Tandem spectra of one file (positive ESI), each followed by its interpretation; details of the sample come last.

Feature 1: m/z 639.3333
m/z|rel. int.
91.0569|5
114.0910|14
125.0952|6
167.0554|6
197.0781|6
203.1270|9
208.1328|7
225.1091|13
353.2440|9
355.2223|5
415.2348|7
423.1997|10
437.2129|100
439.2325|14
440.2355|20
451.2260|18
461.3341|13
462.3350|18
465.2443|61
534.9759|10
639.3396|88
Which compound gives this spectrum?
Unknown. tR 10.1 min.

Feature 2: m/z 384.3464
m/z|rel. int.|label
109.1008|12|C8H13+
114.0909|100|
127.1114|58|C8H15O+
145.1220|5|C8H17O2+
205.1945|9|C15H25+ (loss of C8H21NO3)
223.2050|11|C15H27O+ (loss of C8H19NO2)
234.1564|5|
240.2316|22|C15H30NO+ (loss of C8H16O2)
300.2889|15|C18H38NO2+ (loss of C5H8O)
What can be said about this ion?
Ion formula C23H46NO3+; adduct and structure open. (p = 0.99). tR 11.0 min.

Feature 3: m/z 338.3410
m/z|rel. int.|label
69.0695|14|C5H9+
71.0851|9|C5H11+
81.0694|14|C6H9+
83.0851|27|C6H11+
95.0851|20|C7H11+
97.1007|37|C7H13+
100.0752|13|C5H10NO+
109.1007|19|C8H13+
111.0800|12|C7H11O+
111.1163|23|C8H15+
114.0909|23|C6H12NO+
121.1007|15|C9H13+
123.1163|12|C9H15+
125.0957|10|C8H13O+
125.1321|10|C9H17+
128.1065|17|C7H14NO+
135.1164|23|C10H15+
142.1222|13|C8H16NO+ (loss of C14H28)
149.1320|21|C11H17+ (loss of C11H27NO)
156.1378|10|C9H18NO+ (loss of C13H26)
163.1477|14|C12H19+ (loss of C10H25NO)
170.1533|10|C10H20NO+ (loss of C12H24)
177.1633|9|C13H21+ (loss of C9H23NO)
303.3038|45|C22H39+ (loss of H2O + NH3)
304.3069|11|
321.3141|39|C22H41O+ (loss of NH3)
322.3177|10|
338.3408|100|precursor
Annotation?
Likely formula C22H43NO ([M+H]+, ion C22H44NO+). (p = 0.99). tR 11.0 min.

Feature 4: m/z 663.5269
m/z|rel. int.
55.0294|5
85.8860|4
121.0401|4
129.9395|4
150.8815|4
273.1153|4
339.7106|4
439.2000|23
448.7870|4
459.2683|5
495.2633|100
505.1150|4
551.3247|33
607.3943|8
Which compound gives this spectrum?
No annotation. tR 11.4 min.

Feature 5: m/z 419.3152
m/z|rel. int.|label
57.0695|17|C4H9+
71.0851|79|C5H11+
85.1006|58|C6H13+
149.0228|100|C8H5O3+
167.0333|6|C8H7O4+
Which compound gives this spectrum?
Level 4: C26H42O4 | [M+H]+. tR 11.7 min.

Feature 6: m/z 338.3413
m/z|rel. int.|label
69.0695|12|C5H9+
71.0851|9|C5H11+
81.0695|13|C6H9+
83.0851|23|C6H11+
85.1007|8|C6H13+
95.0851|19|C7H11+
97.1007|31|C7H13+
100.0752|11|C5H10NO+
109.1008|16|C8H13+
111.0801|10|C7H11O+
111.1164|21|C8H15+
114.0909|19|C6H12NO+
121.1008|12|C9H13+
123.1164|12|C9H15+
125.0957|10|C8H13O+
125.1321|9|C9H17+
128.1066|16|C7H14NO+
135.1165|20|C10H15+
139.1114|9|C9H15O+ (loss of C13H29N)
142.1223|12|C8H16NO+ (loss of C14H28)
149.1321|18|C11H17+ (loss of C11H27NO)
156.1378|8|C9H18NO+ (loss of C13H26)
163.1477|12|C12H19+ (loss of C10H25NO)
303.3039|37|C22H39+ (loss of H2O + NH3)
304.3075|10|
321.3143|33|C22H41O+ (loss of NH3)
322.3177|10|
338.3409|100|precursor
What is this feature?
Likely formula C22H43NO ([M+H]+, ion C22H44NO+). (p = 0.99). tR 12.0 min.

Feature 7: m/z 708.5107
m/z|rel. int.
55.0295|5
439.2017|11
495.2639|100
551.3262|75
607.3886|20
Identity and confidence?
No annotation. tR 12.6 min.

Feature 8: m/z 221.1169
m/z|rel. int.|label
61.0239|2|
63.9594|2|
81.0696|2|C6H9+ (loss of C7H8O3)
111.0797|3|C7H11O+ (loss of C6H6O2)
121.0642|2|C8H9O+ (loss of C5H8O2)
133.0644|2|C9H9O+ (loss of C4H8O2)
137.0592|3|C8H9O2+ (loss of C5H8O)
144.0132|2|
147.0797|3|C10H11O+ (loss of C3H6O2)
149.0962|1|C10H13O+ (loss of C3H4O2)
161.0954|8|C11H13O+ (loss of C2H4O2)
161.1322|4|
165.0540|35|C9H9O3+ (loss of C4H8)
169.9955|2|
175.0746|3|C11H11O2+ (loss of C2H6O)
175.1110|11|C12H15O+ (loss of CH2O2)
175.1473|3|
179.1060|31|C11H15O2+ (loss of C2H2O)
189.0557|2|
193.0852|3|C11H13O3+ (loss of C2H4)
193.1215|7|C12H17O2+ (loss of CO)
193.1584|3|
203.0696|4|
203.1055|12|C13H15O2+ (loss of H2O)
203.1425|2|
206.0573|2|
218.0437|2|
221.1155|100|precursor
What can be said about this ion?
Ion formula C13H17O3+; adduct and structure open. May be an in-source fragment. (p = 1.00). tR 15.1 min.

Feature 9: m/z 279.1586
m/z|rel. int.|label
55.9816|21|
66.0648|24|
72.0508|20|
77.0836|21|
87.1112|22|
88.0326|25|
90.0555|22|
139.0475|23|
149.0232|100|C8H5O3+ (loss of C8H18O)
155.1353|24|
167.0327|38|C8H7O4+ (loss of C8H16)
173.0953|41|C12H13O+ (loss of C4H10O3)
177.0905|35|C11H13O2+ (loss of C5H10O2)
184.9918|23|
191.1068|90|C12H15O2+ (loss of C4H8O2)
205.0870|27|
205.1204|25|
219.1005|42|C13H15O3+ (loss of C3H8O)
223.1323|52|C13H19O3+ (loss of C3H4O)
233.1167|59|C14H17O3+ (loss of C2H6O)
233.1527|43|C15H21O2+ (loss of CH2O2)
237.2840|22|
261.1119|60|
261.1474|43|C16H21O3+ (loss of H2O)
279.1611|76|precursor
Identity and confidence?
Ion formula C16H23O4+; adduct and structure open. (p = 1.00). tR 15.2 min.
Possible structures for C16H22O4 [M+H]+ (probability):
Dibutyl phthalate, CCCCOC(=O)c1ccccc1C(=O)OCCCC 10%
Diisobutyl phthalate, CC(C)COC(=O)c1ccccc1C(=O)OCC(C)C 5%
Octyl hydrogen phthalate, CCCCCCCCOC(=O)c1ccccc1C(=O)O 3%
not listed 82%

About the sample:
Source given for the study: environmental samples
Mass spectrometer: Q Exactive
Study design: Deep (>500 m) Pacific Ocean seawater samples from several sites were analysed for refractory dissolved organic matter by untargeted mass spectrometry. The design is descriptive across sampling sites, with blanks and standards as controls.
Setting: GOSHIP cruise, Pacific, deep water (>500 m)
Material: deep seawater dissolved organic matter
Study: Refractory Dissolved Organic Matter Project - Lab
